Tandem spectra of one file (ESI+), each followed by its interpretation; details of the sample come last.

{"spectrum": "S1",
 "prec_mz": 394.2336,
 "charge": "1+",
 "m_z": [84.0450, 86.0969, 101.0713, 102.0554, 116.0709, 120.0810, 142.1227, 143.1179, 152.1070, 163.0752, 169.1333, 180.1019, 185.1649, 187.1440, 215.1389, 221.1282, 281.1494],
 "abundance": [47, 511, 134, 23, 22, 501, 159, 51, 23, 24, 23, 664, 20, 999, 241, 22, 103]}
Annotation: Likely formula C20H31N3O5 ([M+H]+, ion C20H32N3O5+). Likely class: Polypeptides. RT 5.2 min.
Ranked candidates for C20H31N3O5 [M+H]+: COC(=O)C(Cc1ccccc1)NC(=O)C(CC(C)C)NC(=O)C(N)C(C)O (in silico): 0.12 | CCC(C)C(NC(=O)C(N)C(C)O)C(=O)NC(Cc1ccccc1)C(=O)OC (in silico): 0.05 | other: 0.83
Peaks: m/z 281.1494 C14H21N2O4+ | m/z 215.1389 C10H19N2O3+ | m/z 187.1440 C9H19N2O2+ | m/z 180.1019 C10H14NO2+ | m/z 143.1179 C7H15N2O+ | m/z 142.1227 C8H16NO+ | m/z 101.0713 C4H9N2O+ | m/z 86.0969 C5H12N+ | m/z 84.0450 C4H6NO+

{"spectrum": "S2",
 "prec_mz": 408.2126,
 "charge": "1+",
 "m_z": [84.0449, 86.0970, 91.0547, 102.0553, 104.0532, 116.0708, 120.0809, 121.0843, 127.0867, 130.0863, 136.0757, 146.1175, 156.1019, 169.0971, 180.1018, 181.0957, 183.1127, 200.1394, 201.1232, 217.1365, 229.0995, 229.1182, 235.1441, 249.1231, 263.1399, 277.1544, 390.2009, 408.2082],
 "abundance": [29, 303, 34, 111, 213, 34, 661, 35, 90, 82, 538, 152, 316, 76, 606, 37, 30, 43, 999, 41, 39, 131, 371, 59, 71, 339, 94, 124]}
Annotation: Likely formula C20H29N3O6 ([M+H]+, ion C20H30N3O6+). Likely class: Polypeptides. RT 5.2 min.
Peaks: m/z 277.1544 C15H21N2O3+ | m/z 263.1399 C14H19N2O3+ | m/z 249.1231 C13H17N2O3+ | m/z 235.1441 C13H19N2O2+ | m/z 229.1182 C10H17N2O4+ | m/z 201.1232 C9H17N2O3+ | m/z 200.1394 C9H18N3O2+ | m/z 180.1018 C10H14NO2+ | m/z 169.0971 C8H13N2O2+ | m/z 156.1019 C8H14NO2+ | m/z 146.1175 C7H16NO2+ | m/z 136.0757 C8H10NO+ | m/z 130.0863 C6H12NO2+ | m/z 127.0867 C6H11N2O+ | m/z 102.0553 C4H8NO2+ | m/z 86.0970 C5H12N+

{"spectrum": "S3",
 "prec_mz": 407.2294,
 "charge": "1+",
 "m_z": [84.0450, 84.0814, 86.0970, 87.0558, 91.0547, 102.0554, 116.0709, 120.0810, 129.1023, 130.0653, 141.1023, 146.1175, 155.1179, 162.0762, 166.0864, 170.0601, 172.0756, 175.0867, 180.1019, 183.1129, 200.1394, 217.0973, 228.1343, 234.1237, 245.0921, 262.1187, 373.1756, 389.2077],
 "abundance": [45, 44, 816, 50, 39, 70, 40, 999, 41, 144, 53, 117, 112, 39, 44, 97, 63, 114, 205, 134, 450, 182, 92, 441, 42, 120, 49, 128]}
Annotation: Likely formula C20H30N4O5 ([M+H]+, ion C20H31N4O5+). Likely class: Polypeptides. RT 5.3 min.
Peaks: m/z 262.1187 C13H16N3O3+ | m/z 245.0921 C13H13N2O3+ | m/z 234.1237 C12H16N3O2+ | m/z 228.1343 C10H18N3O3+ | m/z 217.0973 C12H13N2O2+ | m/z 200.1394 C9H18N3O2+ | m/z 183.1129 C9H15N2O2+ | m/z 180.1019 C10H14NO2+ | m/z 175.0867 C10H11N2O+ | m/z 172.0756 C11H10NO+ | m/z 170.0601 C11H8NO+ | m/z 166.0864 C9H12NO2+ | m/z 155.1179 C8H15N2O+ | m/z 146.1175 C7H16NO2+ | m/z 141.1023 C7H13N2O+ | m/z 130.0653 C9H8N+ | m/z 129.1023 C6H13N2O+ | m/z 102.0554 C4H8NO2+ | m/z 87.0558 C3H7N2O+ | m/z 86.0970 C5H12N+ | m/z 84.0814 C5H10N+ | m/z 84.0450 C4H6NO+

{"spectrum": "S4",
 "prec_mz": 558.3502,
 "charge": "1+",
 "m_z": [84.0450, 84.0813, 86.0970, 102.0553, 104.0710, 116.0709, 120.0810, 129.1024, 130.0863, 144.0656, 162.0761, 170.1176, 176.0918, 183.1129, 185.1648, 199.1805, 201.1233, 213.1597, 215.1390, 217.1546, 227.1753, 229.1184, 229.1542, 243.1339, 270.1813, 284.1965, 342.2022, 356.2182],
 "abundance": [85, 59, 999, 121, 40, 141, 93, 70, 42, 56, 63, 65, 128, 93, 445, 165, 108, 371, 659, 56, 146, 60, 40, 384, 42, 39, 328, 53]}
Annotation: Likely formula C26H47N5O8 ([M+H]+, ion C26H48N5O8+). RT 5.3 min.
Peaks: m/z 356.2182 C17H30N3O5+ | m/z 342.2022 C16H28N3O5+ | m/z 270.1813 C13H24N3O3+ | m/z 243.1339 C11H19N2O4+ | m/z 229.1184 C10H17N2O4+ | m/z 227.1753 C12H23N2O2+ | m/z 217.1546 C10H21N2O3+ | m/z 215.1390 C10H19N2O3+ | m/z 213.1597 C11H21N2O2+ | m/z 201.1233 C9H17N2O3+ | m/z 199.1805 C11H23N2O+ | m/z 185.1648 C10H21N2O+ | m/z 183.1129 C9H15N2O2+ | m/z 176.0918 C7H14NO4+ | m/z 170.1176 C9H16NO2+ | m/z 162.0761 C6H12NO4+ | m/z 144.0656 C6H10NO3+ | m/z 130.0863 C6H12NO2+ | m/z 129.1024 C6H13N2O+ | m/z 116.0709 C5H10NO2+ | m/z 102.0553 C4H8NO2+ | m/z 86.0970 C5H12N+ | m/z 84.0813 C5H10N+ | m/z 84.0450 C4H6NO+

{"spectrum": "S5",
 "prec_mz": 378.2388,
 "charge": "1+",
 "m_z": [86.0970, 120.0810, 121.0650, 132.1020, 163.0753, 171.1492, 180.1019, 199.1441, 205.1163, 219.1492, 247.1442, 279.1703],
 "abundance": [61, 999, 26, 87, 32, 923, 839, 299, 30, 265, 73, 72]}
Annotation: Likely formula C20H31N3O4 ([M+H]+, ion C20H32N3O4+). Likely class: Polypeptides. RT 5.3 min.
Ranked candidates for C20H31N3O4 [M+H]+: COC(=O)C(Cc1ccccc1)NC(=O)C(NC(=O)C(N)C(C)C)C(C)C (in silico): 0.21 | other: 0.79
Peaks: m/z 279.1703 C15H23N2O3+ | m/z 247.1442 C14H19N2O2+ | m/z 219.1492 C13H19N2O+ | m/z 199.1441 C10H19N2O2+ | m/z 180.1019 C10H14NO2+ | m/z 171.1492 C9H19N2O+ | m/z 132.1020 C6H14NO2+ | m/z 86.0970 C5H12N+

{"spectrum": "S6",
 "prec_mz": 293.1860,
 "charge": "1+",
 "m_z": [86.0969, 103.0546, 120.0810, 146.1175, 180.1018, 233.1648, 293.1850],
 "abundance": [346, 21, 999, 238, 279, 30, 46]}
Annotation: Likely formula C16H24N2O3 ([M+H]+, ion C16H25N2O3+). Likely class: Carboxylic acids and derivatives. RT 5.3 min.
Ranked candidates for C16H24N2O3 [M+H]+: COC(=O)C(CC(C)C)NC(=O)C(N)Cc1ccccc1: 0.46 | COC(=O)C(Cc1ccccc1)NC(=O)C(N)CC(C)C: 0.07 | CCC(C)C(NC(=O)C(N)Cc1ccccc1)C(=O)OC (in silico): 0.03 | other: 0.44
Peaks: m/z 293.1850 C16H25N2O3+ precursor | m/z 180.1018 C10H14NO2+ | m/z 146.1175 C7H16NO2+ | m/z 86.0969 C5H12N+

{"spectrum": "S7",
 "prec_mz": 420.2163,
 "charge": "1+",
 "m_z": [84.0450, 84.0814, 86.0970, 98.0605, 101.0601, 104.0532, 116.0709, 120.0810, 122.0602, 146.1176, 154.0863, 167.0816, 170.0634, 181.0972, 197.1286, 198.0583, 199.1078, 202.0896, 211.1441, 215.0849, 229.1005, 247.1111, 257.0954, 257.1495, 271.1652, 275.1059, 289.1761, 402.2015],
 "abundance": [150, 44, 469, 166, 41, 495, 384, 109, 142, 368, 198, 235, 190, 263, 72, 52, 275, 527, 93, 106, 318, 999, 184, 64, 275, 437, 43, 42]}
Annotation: Likely formula C18H33N3O6S ([M+H]+, ion C18H34N3O6S+). RT 5.4 min.
Peaks: m/z 289.1761 C13H25N2O5+ | m/z 275.1059 C11H19N2O4S+ | m/z 271.1652 C13H23N2O4+ | m/z 257.1495 C12H21N2O4+ | m/z 257.0954 C11H17N2O3S+ | m/z 247.1111 C10H19N2O3S+ | m/z 229.1005 C10H17N2O2S+ | m/z 215.0849 C9H15N2O2S+ | m/z 211.1441 C11H19N2O2+ | m/z 202.0896 C9H16NO2S+ | m/z 199.1078 C9H15N2O3+ | m/z 198.0583 C9H12NO2S+ | m/z 197.1286 C10H17N2O2+ | m/z 181.0972 C9H13N2O2+ | m/z 170.0634 C8H12NOS+ | m/z 167.0816 C8H11N2O2+ | m/z 154.0863 C8H12NO2+ | m/z 146.1176 C7H16NO2+ | m/z 122.0602 C7H8NO+ | m/z 116.0709 C5H10NO2+ | m/z 104.0532 C4H10NS+ | m/z 101.0601 C5H9O2+ | m/z 98.0605 C5H8NO+ | m/z 86.0970 C5H12N+ | m/z 84.0814 C5H10N+ | m/z 84.0450 C4H6NO+

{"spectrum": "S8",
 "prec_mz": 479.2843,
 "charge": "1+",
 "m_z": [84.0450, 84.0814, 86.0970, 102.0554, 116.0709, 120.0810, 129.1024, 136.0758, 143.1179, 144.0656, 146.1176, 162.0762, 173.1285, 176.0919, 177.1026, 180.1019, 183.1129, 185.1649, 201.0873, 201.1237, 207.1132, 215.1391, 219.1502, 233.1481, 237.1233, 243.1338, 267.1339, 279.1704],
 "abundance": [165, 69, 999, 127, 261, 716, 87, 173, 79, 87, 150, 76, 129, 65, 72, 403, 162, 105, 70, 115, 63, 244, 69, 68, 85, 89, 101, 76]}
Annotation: Likely formula C24H38N4O6 ([M+H]+, ion C24H39N4O6+). Likely class: Polypeptides. RT 5.4 min.
Peaks: m/z 279.1704 C15H23N2O3+ | m/z 267.1339 C13H19N2O4+ | m/z 243.1338 C11H19N2O4+ | m/z 237.1233 C12H17N2O3+ | m/z 219.1502 C13H19N2O+ | m/z 215.1391 C10H19N2O3+ | m/z 207.1132 C11H15N2O2+ | m/z 201.1237 C9H17N2O3+ | m/z 201.0873 C8H13N2O4+ | m/z 185.1649 C10H21N2O+ | m/z 183.1129 C9H15N2O2+ | m/z 180.1019 C10H14NO2+ | m/z 177.1026 C10H13N2O+ | m/z 176.0919 C7H14NO4+ | m/z 173.1285 C8H17N2O2+ | m/z 162.0762 C6H12NO4+ | m/z 146.1176 C7H16NO2+ | m/z 144.0656 C6H10NO3+ | m/z 143.1179 C7H15N2O+ | m/z 136.0758 C8H10NO+ | m/z 129.1024 C6H13N2O+ | m/z 116.0709 C5H10NO2+ | m/z 102.0554 C4H8NO2+ | m/z 86.0970 C5H12N+ | m/z 84.0814 C5H10N+ | m/z 84.0450 C4H6NO+

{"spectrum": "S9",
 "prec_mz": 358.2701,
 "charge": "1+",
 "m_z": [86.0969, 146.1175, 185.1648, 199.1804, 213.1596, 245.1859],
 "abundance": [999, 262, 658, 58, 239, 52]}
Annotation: Likely formula C18H35N3O4 ([M+H]+, ion C18H36N3O4+). Likely class: Polypeptides. RT 5.4 min.
Peaks: m/z 245.1859 C12H25N2O3+ | m/z 213.1596 C11H21N2O2+ | m/z 199.1804 C11H23N2O+ | m/z 185.1648 C10H21N2O+ | m/z 146.1175 C7H16NO2+ | m/z 86.0969 C5H12N+

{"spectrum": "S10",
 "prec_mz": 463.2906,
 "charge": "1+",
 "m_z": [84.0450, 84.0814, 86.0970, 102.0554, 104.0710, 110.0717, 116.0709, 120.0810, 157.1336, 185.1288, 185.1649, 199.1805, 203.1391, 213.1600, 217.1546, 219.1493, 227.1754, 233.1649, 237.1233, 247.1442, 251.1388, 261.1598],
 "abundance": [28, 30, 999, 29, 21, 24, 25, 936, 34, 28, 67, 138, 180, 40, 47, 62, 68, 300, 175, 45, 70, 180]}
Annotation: Likely formula C24H38N4O5 ([M+H]+, ion C24H39N4O5+). Likely class: Polypeptides. RT 5.5 min.
Peaks: m/z 261.1598 C15H21N2O2+ | m/z 251.1388 C13H19N2O3+ | m/z 247.1442 C14H19N2O2+ | m/z 237.1233 C12H17N2O3+ | m/z 233.1649 C14H21N2O+ | m/z 227.1754 C12H23N2O2+ | m/z 219.1493 C13H19N2O+ | m/z 217.1546 C10H21N2O3+ | m/z 203.1391 C9H19N2O3+ | m/z 199.1805 C11H23N2O+ | m/z 185.1649 C10H21N2O+ | m/z 86.0970 C5H12N+

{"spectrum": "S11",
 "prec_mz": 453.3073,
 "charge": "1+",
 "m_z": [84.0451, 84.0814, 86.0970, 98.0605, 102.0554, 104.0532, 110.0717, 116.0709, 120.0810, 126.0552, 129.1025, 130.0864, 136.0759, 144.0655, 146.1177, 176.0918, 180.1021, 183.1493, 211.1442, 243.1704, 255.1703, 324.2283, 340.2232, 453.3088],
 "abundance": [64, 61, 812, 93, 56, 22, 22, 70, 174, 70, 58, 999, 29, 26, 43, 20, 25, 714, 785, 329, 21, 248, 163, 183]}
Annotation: Likely formula C23H40N4O5 ([M+H]+, ion C23H41N4O5+). Likely class: Polypeptides. RT 5.5 min.
Peaks: m/z 453.3088 C23H41N4O5+ precursor | m/z 340.2232 C17H30N3O4+ | m/z 324.2283 C17H30N3O3+ | m/z 243.1704 C12H23N2O3+ | m/z 211.1442 C11H19N2O2+ | m/z 183.1493 C10H19N2O+ | m/z 146.1177 C7H16NO2+ | m/z 130.0864 C6H12NO2+ | m/z 129.1025 C6H13N2O+ | m/z 126.0552 C6H8NO2+ | m/z 116.0709 C5H10NO2+ | m/z 102.0554 C4H8NO2+ | m/z 98.0605 C5H8NO+ | m/z 86.0970 C5H12N+ | m/z 84.0814 C5H10N+ | m/z 84.0451 C4H6NO+

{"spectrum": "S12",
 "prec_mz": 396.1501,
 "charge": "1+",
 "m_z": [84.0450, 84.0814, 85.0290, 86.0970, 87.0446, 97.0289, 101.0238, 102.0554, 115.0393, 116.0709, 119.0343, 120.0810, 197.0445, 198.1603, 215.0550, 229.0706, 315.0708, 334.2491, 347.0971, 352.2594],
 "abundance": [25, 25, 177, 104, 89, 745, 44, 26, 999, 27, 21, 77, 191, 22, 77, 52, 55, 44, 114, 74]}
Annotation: Ion formula C15H26NO11+; adduct and structure open. RT 5.5 min.
Peaks: m/z 347.0971 C14H19O10+ | m/z 315.0708 C13H15O9+ | m/z 229.0706 C10H13O6+ | m/z 215.0550 C9H11O6+ | m/z 197.0445 C9H9O5+ | m/z 115.0393 C5H7O3+ | m/z 101.0238 C4H5O3+ | m/z 97.0289 C5H5O2+ | m/z 87.0446 C4H7O2+ | m/z 85.0290 C4H5O2+

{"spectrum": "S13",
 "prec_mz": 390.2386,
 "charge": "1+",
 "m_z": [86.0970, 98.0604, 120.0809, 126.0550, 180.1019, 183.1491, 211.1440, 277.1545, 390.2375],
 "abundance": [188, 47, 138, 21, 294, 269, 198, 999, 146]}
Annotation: Likely formula C21H31N3O4 ([M+H]+, ion C21H32N3O4+). RT 5.5 min.
Ranked candidates for C21H31N3O4 [M+H]+: COC(=O)C(Cc1ccccc1)NC(=O)C1CCCN1C(=O)C(N)CC(C)C (in silico): 0.18 | CCC(C)C(N)C(=O)N1CCCC1C(=O)NC(Cc1ccccc1)C(=O)OC (in silico): 0.03 | other: 0.79
Peaks: m/z 390.2375 C21H32N3O4+ precursor | m/z 277.1545 C15H21N2O3+ | m/z 211.1440 C11H19N2O2+ | m/z 183.1491 C10H19N2O+ | m/z 180.1019 C10H14NO2+ | m/z 98.0604 C5H8NO+ | m/z 86.0970 C5H12N+

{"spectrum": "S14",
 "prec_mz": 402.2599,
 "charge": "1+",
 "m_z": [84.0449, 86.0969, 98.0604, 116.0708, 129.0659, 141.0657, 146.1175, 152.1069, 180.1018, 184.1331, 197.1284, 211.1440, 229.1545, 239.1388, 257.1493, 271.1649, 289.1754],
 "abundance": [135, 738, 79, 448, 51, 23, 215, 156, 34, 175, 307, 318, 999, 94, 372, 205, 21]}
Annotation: Likely formula C19H35N3O6 ([M+H]+, ion C19H36N3O6+). Likely class: Polypeptides. RT 5.6 min.
Peaks: m/z 271.1649 C13H23N2O4+ | m/z 257.1493 C12H21N2O4+ | m/z 239.1388 C12H19N2O3+ | m/z 229.1545 C11H21N2O3+ | m/z 211.1440 C11H19N2O2+ | m/z 197.1284 C10H17N2O2+ | m/z 184.1331 C10H18NO2+ | m/z 152.1069 C9H14NO+ | m/z 146.1175 C7H16NO2+ | m/z 129.0659 C5H9N2O2+ | m/z 116.0708 C5H10NO2+ | m/z 98.0604 C5H8NO+ | m/z 86.0969 C5H12N+ | m/z 84.0449 C4H6NO+

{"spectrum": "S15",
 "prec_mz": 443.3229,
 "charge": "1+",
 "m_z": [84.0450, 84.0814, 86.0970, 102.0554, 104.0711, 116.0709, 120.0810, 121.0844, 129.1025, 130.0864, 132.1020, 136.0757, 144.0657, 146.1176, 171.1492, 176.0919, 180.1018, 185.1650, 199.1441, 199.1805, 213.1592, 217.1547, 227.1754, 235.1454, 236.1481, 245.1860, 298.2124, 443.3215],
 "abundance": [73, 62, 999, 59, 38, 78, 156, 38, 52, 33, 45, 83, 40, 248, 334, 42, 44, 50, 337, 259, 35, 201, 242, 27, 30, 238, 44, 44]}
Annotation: Likely formula C22H42N4O5 ([M+H]+, ion C22H43N4O5+). Likely class: Polypeptides. RT 5.6 min.
Peaks: m/z 443.3215 C22H43N4O5+ precursor | m/z 298.2124 C15H28N3O3+ | m/z 245.1860 C12H25N2O3+ | m/z 227.1754 C12H23N2O2+ | m/z 217.1547 C10H21N2O3+ | m/z 199.1805 C11H23N2O+ | m/z 199.1441 C10H19N2O2+ | m/z 185.1650 C10H21N2O+ | m/z 180.1018 C10H14NO2+ | m/z 176.0919 C7H14NO4+ | m/z 171.1492 C9H19N2O+ | m/z 146.1176 C7H16NO2+ | m/z 136.0757 C8H10NO+ | m/z 132.1020 C6H14NO2+ | m/z 129.1025 C6H13N2O+ | m/z 116.0709 C5H10NO2+ | m/z 102.0554 C4H8NO2+ | m/z 86.0970 C5H12N+ | m/z 84.0814 C5H10N+ | m/z 84.0450 C4H6NO+

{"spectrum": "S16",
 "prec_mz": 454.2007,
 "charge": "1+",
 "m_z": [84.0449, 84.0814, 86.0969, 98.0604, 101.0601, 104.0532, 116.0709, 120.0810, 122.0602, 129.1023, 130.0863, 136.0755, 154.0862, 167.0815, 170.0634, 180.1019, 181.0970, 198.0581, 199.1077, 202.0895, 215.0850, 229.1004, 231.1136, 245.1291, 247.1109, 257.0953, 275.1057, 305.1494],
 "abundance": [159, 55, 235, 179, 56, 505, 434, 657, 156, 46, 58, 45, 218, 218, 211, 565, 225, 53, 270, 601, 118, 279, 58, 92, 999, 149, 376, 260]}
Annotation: Likely formula C21H31N3O6S ([M+H]+, ion C21H32N3O6S+). RT 5.6 min.
Peaks: m/z 305.1494 C16H21N2O4+ | m/z 275.1057 C11H19N2O4S+ | m/z 257.0953 C11H17N2O3S+ | m/z 245.1291 C14H17N2O2+ | m/z 231.1136 C13H15N2O2+ | m/z 229.1004 C10H17N2O2S+ | m/z 202.0895 C9H16NO2S+ | m/z 199.1077 C9H15N2O3+ | m/z 198.0581 C9H12NO2S+ | m/z 181.0970 C9H13N2O2+ | m/z 180.1019 C10H14NO2+ | m/z 170.0634 C8H12NOS+ | m/z 167.0815 C8H11N2O2+ | m/z 154.0862 C8H12NO2+ | m/z 136.0755 C8H10NO+ | m/z 130.0863 C6H12NO2+ | m/z 129.1023 C6H13N2O+ | m/z 122.0602 C7H8NO+ | m/z 116.0709 C5H10NO2+ | m/z 104.0532 C4H10NS+ | m/z 101.0601 C5H9O2+ | m/z 98.0604 C5H8NO+ | m/z 86.0969 C5H12N+ | m/z 84.0814 C5H10N+ | m/z 84.0449 C4H6NO+

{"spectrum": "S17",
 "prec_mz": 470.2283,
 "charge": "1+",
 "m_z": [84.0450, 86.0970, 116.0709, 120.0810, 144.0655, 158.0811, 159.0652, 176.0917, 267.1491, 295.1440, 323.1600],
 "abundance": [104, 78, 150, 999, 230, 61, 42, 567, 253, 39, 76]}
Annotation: Likely formula C25H31N3O6 ([M+H]+, ion C25H32N3O6+). RT 5.6 min.
Ranked candidates for C25H31N3O6 [M+H]+: COC(=O)CCC(NC(=O)C(Cc1ccccc1)NC(=O)C(N)Cc1ccccc1)C(=O)OC (in silico): 0.11 | other: 0.89
Peaks: m/z 323.1600 C16H23N2O5+ | m/z 267.1491 C17H19N2O+ | m/z 176.0917 C7H14NO4+ | m/z 159.0652 C7H11O4+ | m/z 158.0811 C7H12NO3+ | m/z 144.0655 C6H10NO3+ | m/z 116.0709 C5H10NO2+ | m/z 86.0970 C5H12N+ | m/z 84.0450 C4H6NO+

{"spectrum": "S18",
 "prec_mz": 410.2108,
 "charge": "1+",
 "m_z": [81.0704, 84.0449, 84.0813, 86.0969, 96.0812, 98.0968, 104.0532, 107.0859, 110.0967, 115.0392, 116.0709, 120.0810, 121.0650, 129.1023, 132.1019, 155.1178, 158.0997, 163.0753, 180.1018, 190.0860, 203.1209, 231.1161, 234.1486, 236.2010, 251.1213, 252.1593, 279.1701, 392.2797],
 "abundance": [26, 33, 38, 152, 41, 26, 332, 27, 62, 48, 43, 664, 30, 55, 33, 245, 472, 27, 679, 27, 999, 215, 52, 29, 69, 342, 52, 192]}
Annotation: Likely formula C20H31N3O4S ([M+H]+, ion C20H32N3O4S+). Likely class: Carboxylic acids and derivatives. RT 5.6 min.
Ranked candidates for C20H31N3O4S [M+H]+: COC(=O)C(Cc1ccccc1)NC(=O)C(NC(=O)C(N)CCSC)C(C)C (in silico): 0.16 | other: 0.84
Peaks: m/z 279.1701 C15H23N2O3+ | m/z 252.1593 C14H22NO3+ | m/z 251.1213 C13H19N2OS+ | m/z 234.1486 C14H20NO2+ | m/z 231.1161 C10H19N2O2S+ | m/z 203.1209 C9H19N2OS+ | m/z 180.1018 C10H14NO2+ | m/z 158.0997 C8H16NS+ | m/z 155.1178 C8H15N2O+ | m/z 129.1023 C6H13N2O+ | m/z 116.0709 C5H10NO2+ | m/z 115.0392 C5H7O3+ | m/z 110.0967 C7H12N+ | m/z 104.0532 C4H10NS+ | m/z 96.0812 C6H10N+ | m/z 86.0969 C5H12N+

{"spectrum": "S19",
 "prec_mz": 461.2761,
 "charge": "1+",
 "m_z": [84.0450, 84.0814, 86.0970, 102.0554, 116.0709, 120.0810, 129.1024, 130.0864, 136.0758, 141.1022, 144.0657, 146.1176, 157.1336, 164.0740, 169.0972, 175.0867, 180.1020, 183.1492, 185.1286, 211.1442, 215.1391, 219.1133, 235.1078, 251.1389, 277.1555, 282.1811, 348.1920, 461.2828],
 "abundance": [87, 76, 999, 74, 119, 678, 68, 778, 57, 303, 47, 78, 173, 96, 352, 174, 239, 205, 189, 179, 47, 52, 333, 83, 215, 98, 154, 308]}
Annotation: Likely formula C24H36N4O5 ([M+H]+, ion C24H37N4O5+). Likely class: Polypeptides. RT 5.6 min.
Ranked candidates for C24H36N4O5 [M+H]+: COC(=O)C(Cc1ccccc1)NC(=O)C(C)NC(=O)C1CCCN1C(=O)C(N)CC(C)C (in silico): 0.10 | CCC(C)C(N)C(=O)N1CCCC1C(=O)NC(C)C(=O)NC(Cc1ccccc1)C(=O)OC (in silico): 0.05 | other: 0.85
Peaks: m/z 348.1920 C18H26N3O4+ | m/z 282.1811 C14H24N3O3+ | m/z 277.1555 C15H21N2O3+ | m/z 251.1389 C13H19N2O3+ | m/z 235.1078 C12H15N2O3+ | m/z 219.1133 C12H15N2O2+ | m/z 215.1391 C10H19N2O3+ | m/z 211.1442 C11H19N2O2+ | m/z 185.1286 C9H17N2O2+ | m/z 183.1492 C10H19N2O+ | m/z 180.1020 C10H14NO2+ | m/z 175.0867 C10H11N2O+ | m/z 169.0972 C8H13N2O2+ | m/z 157.1336 C8H17N2O+ | m/z 146.1176 C7H16NO2+ | m/z 144.0657 C6H10NO3+ | m/z 141.1022 C7H13N2O+ | m/z 136.0758 C8H10NO+ | m/z 130.0864 C6H12NO2+ | m/z 129.1024 C6H13N2O+ | m/z 116.0709 C5H10NO2+ | m/z 102.0554 C4H8NO2+ | m/z 86.0970 C5H12N+ | m/z 84.0814 C5H10N+ | m/z 84.0450 C4H6NO+

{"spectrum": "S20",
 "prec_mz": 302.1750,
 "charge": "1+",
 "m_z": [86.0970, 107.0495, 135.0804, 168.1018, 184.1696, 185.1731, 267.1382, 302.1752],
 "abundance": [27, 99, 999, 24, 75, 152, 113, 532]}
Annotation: Ion formula C18H24NO3+; adduct and structure open. Likely class: Benzene and substituted derivatives. RT 5.7 min.
Peaks: m/z 302.1752 C18H24NO3+ precursor | m/z 267.1382 C18H19O2+ | m/z 135.0804 C9H11O+ | m/z 107.0495 C7H7O+

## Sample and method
Source given for the study: Lingulodinium
MS platform: Q Exactive
Material: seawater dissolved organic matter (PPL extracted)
Method: positive mode
Setting: coastal pier, red tide bloom
Data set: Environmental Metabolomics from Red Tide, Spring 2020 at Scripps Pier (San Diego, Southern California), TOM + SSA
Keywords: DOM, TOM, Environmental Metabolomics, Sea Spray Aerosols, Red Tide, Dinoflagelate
